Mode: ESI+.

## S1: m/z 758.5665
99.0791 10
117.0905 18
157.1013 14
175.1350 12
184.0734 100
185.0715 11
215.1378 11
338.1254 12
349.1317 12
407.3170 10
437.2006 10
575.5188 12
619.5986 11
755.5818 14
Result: Fragments are those of a phosphatidylcholine. Mass fits PC 34:2, C42H80NO8P, as [M+H]+. Retention 583 s.
Annotated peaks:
  117.0905 C6H13O2+
  157.1013 C12H13+
  175.1350 C12H17N+•
  184.0734 C5H15NO4P+
  407.3170 C25H43O4+

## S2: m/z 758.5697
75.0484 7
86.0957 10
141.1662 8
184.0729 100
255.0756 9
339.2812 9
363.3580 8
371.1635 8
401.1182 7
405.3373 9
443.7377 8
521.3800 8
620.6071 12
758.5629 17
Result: Lipid: PC 34:2 (C42H80NO8P, [M+H]+). Sum composition; the individual chains are not resolved. Retention 544 s.
Annotated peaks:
  86.0957 C5H12N+
  184.0729 C5H15NO4P+
  405.3373 C26H45O3+
  758.5629 C42H81NO8P+ precursor

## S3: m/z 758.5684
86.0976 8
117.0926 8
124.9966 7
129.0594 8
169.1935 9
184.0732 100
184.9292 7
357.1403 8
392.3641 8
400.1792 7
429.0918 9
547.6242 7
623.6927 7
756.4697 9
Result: [M+H]+ of PC 34:2, C42H80NO8P (rule-based lipid annotation). Retention 577 s.
Annotated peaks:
  184.0732 C5H15NO4P+

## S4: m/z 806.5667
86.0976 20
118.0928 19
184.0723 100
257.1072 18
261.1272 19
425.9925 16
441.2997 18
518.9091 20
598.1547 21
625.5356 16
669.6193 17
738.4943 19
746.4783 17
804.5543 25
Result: Fragments are those of a phosphatidylcholine. Mass fits PC 38:6, C46H80NO8P, as [M+H]+. Retention 566 s.
Annotated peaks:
  184.0723 C9H12O4+•
  261.1272 C19H17O+
  625.5356 C45H69O+ loss of CH12NO7P
  669.6193 C45H81O3+ loss of CNO5P

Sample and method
Sample origin: Mus musculus
Acquired on: maXis
Sample: blank or medium control
This injection: method: C18 reverse phase, ESI positive, maXis impact HD; material: duodenum tissue; extract: methanol-water (7:3)
Study: GF vs. SPF Mouse Duodenum
MassIVE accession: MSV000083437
